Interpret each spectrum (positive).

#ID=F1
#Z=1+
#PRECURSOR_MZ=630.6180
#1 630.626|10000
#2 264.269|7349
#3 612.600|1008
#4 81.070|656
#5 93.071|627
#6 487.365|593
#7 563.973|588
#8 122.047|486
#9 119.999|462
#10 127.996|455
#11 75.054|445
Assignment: ceramide; Cer 18:1;O2/24:1; C42H81NO3; [M+H-H2O]+. Double-bond positions are not determined. Observed at 1555 s.
Peak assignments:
- 630.626 precursor
- 264.269 C18H34N+
- 93.071 C7H9+
- 81.070 C6H9+

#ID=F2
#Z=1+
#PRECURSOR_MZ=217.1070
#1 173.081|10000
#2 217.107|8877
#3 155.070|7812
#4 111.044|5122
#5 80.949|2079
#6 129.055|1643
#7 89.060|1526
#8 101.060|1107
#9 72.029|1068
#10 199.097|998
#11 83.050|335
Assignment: Composition C10H17O5+; not identified further. Estimated probability 0.95. Observed at 1555 s.
Peak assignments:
- 217.107 precursor
- 199.097 C10H15O4+
- 173.081 C8H13O4+
- 155.070 C8H11O3+
- 129.055 C6H9O3+
- 111.044 C6H7O2+
- 101.060 C5H9O2+
- 89.060 C4H9O2+

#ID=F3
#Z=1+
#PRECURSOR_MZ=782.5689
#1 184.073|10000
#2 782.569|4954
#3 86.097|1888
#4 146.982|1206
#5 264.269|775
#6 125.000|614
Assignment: Composition C42H82NNaO8P+; not identified further. Likely class: Glycerophospholipids. Estimated probability 0.95. Observed at 1553 s.
Peak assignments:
- 782.569 precursor
- 264.269 C18H34N+
- 146.982 C2H5NaO4P+
- 86.097 C5H12N+

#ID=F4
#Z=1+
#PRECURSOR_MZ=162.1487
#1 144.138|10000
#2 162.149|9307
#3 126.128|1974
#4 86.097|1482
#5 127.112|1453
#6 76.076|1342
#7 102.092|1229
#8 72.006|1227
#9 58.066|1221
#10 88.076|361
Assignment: Composition C8H20NO2+; not identified further. Estimated probability 0.99. Observed at 1548 s.
Peak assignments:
- 162.149 precursor
- 144.138 C8H18NO+
- 127.112 C8H15O+
- 126.128 C8H16N+
- 102.092 C5H12NO+
- 86.097 C5H12N+
- 76.076 C3H10NO+
- 58.066 C3H8N+

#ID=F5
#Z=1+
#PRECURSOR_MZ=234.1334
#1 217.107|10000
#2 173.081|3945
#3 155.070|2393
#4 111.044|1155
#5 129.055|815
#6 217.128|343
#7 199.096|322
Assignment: Composition C10H20NO5+; not identified further. Estimated probability 1.00. Observed at 1546 s.
Peak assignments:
- 217.107 C10H17O5+
- 173.081 C8H13O4+
- 155.070 C8H11O3+
- 129.055 C6H9O3+
- 111.044 C6H7O2+

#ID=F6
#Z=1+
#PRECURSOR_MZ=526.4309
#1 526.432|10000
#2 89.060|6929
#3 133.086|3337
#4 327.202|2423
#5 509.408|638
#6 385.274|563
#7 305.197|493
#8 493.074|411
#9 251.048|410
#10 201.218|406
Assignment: Likely formula C27H56O8 ([M+NH4]+, ion C27H60NO8+). Likely class: Organooxygen compounds. Estimated probability 0.95. Observed at 1548 s.
Peak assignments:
- 526.432 precursor
- 509.408 C27H57O8+
- 327.202 C14H31O8+
Candidates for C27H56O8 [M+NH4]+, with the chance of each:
- CCCCCCCCCCCCCOCCOCCOCCOCCOCCOCCOCCO (0.19)
- CCCCCCCCCCCC(C)OCCOCCOCCOCCOCCOCCOCCO (in silico) (0.10)
- something else (0.71)

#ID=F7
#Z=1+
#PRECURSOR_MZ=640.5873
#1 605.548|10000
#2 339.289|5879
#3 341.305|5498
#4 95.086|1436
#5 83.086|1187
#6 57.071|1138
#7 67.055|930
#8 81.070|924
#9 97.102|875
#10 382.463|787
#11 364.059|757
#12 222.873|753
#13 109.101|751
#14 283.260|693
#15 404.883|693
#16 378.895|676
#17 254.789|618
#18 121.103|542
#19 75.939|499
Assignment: Fragments are those of a diacylglycerol. Mass fits DG 18:0_18:1, C39H74O5, as [M+NH4]+. Chain lengths come from the fragments; sn-positions and double-bond positions are open. Observed at 1552 s.
Peak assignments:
- 339.289 C21H39O3+
- 109.101 C8H13+
- 97.102 C7H13+
- 95.086 C7H11+
- 83.086 C6H11+
- 81.070 C6H9+
- 67.055 C5H7+
- 57.071 C4H9+

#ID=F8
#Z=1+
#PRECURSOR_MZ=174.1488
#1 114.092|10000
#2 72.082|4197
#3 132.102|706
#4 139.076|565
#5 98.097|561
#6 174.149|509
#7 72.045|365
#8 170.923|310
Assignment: Likely formula C9H19NO2 ([M+H]+, ion C9H20NO2+). Estimated probability 0.98. Observed at 1552 s.
Peak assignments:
- 174.149 precursor
- 132.102 C6H14NO2+
- 114.092 C6H12NO+
- 98.097 C6H12N+
- 72.082 C4H10N+
Candidates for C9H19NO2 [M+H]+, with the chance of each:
- CC(=O)CC(C)NC(C)(C)CO (in silico) (0.14)
- something else (0.86)

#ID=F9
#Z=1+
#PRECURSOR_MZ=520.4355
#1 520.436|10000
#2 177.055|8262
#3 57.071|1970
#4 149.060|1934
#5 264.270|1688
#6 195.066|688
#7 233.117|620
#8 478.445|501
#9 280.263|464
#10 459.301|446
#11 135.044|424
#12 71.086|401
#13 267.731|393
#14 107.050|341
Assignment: Composition C32H58NO4+; not identified further. Estimated probability 1.00. Observed at 1555 s.
Peak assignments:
- 520.436 precursor
- 264.270 C18H34N+
- 195.066 C10H11O4+
- 177.055 C10H9O3+
- 149.060 C9H9O2+
- 135.044 C8H7O2+
- 107.050 C7H7O+
- 71.086 C5H11+
- 57.071 C4H9+

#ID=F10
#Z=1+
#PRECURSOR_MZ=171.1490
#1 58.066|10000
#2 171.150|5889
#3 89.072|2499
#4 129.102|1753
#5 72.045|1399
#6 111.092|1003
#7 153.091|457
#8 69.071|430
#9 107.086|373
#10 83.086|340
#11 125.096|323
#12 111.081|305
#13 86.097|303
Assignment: Composition C9H19N2O+; not identified further. Estimated probability 1.00. Observed at 1547 s.
Peak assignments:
- 171.150 precursor
- 129.102 C6H13N2O+
- 111.092 C6H11N2+
- 89.072 C3H9N2O+
- 72.045 C3H6NO+
- 69.071 C5H9+
- 58.066 C3H8N+
Candidates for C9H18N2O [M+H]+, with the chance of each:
- 3-Cyclohexyl-1,1-dimethylurea, CN(C)C(=O)NC1CCCCC1 (0.11)
- something else (0.89)

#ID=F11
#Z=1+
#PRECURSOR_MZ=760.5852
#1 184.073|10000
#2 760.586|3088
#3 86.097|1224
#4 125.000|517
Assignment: PC 34:1, C42H82NO8P, [M+H]+; phosphatidylcholine by its class-specific fragments. Observed at 1556 s.
Peak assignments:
- 760.586 precursor
- 125.000 C2H6O4P+
- 86.097 C5H12N+

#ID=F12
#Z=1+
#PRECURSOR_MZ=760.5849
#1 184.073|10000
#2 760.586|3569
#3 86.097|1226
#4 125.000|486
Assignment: Fragments are those of a phosphatidylcholine. Mass fits PC 34:1, C42H82NO8P, as [M+H]+. Sum composition; the individual chains are not resolved. Observed at 1546 s.
Peak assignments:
- 760.586 precursor
- 125.000 C2H6O4P+
- 86.097 C5H12N+

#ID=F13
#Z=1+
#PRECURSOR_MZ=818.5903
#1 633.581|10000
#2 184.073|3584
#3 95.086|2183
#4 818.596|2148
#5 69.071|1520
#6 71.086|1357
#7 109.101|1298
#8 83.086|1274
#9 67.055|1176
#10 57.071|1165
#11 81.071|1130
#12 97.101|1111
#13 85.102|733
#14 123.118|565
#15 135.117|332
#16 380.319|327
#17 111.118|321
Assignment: [M+H]+ of PS 38:1, C44H84NO10P (rule-based lipid annotation). Observed at 1546 s.
Peak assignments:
- 818.596 precursor
- 123.118 C9H15+
- 109.101 C8H13+
- 97.101 C7H13+
- 95.086 C7H11+
- 85.102 C6H13+
- 83.086 C6H11+
- 81.071 C6H9+
- 71.086 C5H11+
- 69.071 C5H9+
- 67.055 C5H7+
- 57.071 C4H9+

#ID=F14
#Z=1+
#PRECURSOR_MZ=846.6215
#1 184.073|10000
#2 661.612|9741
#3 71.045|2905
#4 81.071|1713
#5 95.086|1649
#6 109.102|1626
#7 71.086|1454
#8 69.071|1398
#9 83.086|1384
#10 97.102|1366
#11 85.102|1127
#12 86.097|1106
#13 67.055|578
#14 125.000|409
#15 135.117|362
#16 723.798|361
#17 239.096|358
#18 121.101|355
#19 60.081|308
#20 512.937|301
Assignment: Lipid: PS 40:1 (C46H88NO10P, [M+H]+). Observed at 1550 s.
Peak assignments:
- 109.102 C8H13+
- 97.102 C7H13+
- 95.086 C7H11+
- 85.102 C6H13+
- 83.086 C6H11+
- 81.071 C6H9+
- 71.086 C5H11+
- 69.071 C5H9+
- 67.055 C5H7+

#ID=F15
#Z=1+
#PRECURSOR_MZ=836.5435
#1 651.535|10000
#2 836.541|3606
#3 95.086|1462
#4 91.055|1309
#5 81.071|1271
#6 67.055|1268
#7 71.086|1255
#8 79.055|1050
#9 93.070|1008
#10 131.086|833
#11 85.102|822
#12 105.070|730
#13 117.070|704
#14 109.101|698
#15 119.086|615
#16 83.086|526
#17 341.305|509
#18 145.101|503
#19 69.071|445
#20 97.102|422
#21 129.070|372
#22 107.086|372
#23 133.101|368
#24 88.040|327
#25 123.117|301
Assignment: phosphatidylserine; PS 40:6; C46H78NO10P; [M+H]+. Observed at 1548 s.
Peak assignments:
- 836.541 precursor
- 341.305 C21H41O3+
- 145.101 C11H13+
- 131.086 C10H11+
- 119.086 C9H11+
- 117.070 C9H9+
- 109.101 C8H13+
- 105.070 C8H9+
- 97.102 C7H13+
- 95.086 C7H11+
- 93.070 C7H9+
- 91.055 C7H7+
- 85.102 C6H13+
- 83.086 C6H11+
- 81.071 C6H9+
- 79.055 C6H7+
- 71.086 C5H11+
- 69.071 C5H9+
- 67.055 C5H7+

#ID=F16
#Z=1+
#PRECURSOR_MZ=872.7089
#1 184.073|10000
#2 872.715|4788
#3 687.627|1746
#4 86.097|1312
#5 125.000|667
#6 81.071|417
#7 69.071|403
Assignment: [M+H]+ of PC 42:1, C50H98NO8P (rule-based lipid annotation). Observed at 1548 s.
Peak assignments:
- 872.715 precursor
- 125.000 C2H6O4P+
- 86.097 C5H12N+
- 81.071 C6H9+
- 69.071 C5H9+

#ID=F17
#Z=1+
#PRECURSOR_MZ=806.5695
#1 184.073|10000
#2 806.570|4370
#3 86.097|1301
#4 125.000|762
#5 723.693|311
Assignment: phosphatidylcholine; PC 38:6; C46H80NO8P; [M+H]+. Observed at 1554 s.
Peak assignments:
- 806.570 precursor
- 125.000 C2H6O4P+
- 86.097 C5H12N+

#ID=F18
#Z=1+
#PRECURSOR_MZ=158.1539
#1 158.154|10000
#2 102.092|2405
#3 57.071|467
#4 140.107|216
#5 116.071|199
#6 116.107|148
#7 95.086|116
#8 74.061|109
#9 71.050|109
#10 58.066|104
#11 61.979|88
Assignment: Likely formula C9H19NO ([M+H]+, ion C9H20NO+). Estimated probability 0.95. Observed at 1555 s.
Peak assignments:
- 158.154 precursor
- 116.107 C6H14NO+
- 102.092 C5H12NO+
- 95.086 C7H11+
- 74.061 C3H8NO+
- 71.050 C4H7O+
- 58.066 C3H8N+
- 57.071 C4H9+

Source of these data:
Sample origin: Mus musculus
Instrument: Q Exactive
Preparation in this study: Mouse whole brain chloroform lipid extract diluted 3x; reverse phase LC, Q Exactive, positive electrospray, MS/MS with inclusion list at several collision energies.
Material: whole brain
Genotype: wild type
Method: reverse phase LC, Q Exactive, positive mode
Extract: chloroform lipid extract, 3x diluted
Dataset: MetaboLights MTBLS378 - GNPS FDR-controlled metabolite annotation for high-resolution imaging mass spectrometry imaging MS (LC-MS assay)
Keywords: GNPS Metabolomics MetaboLights
Accession: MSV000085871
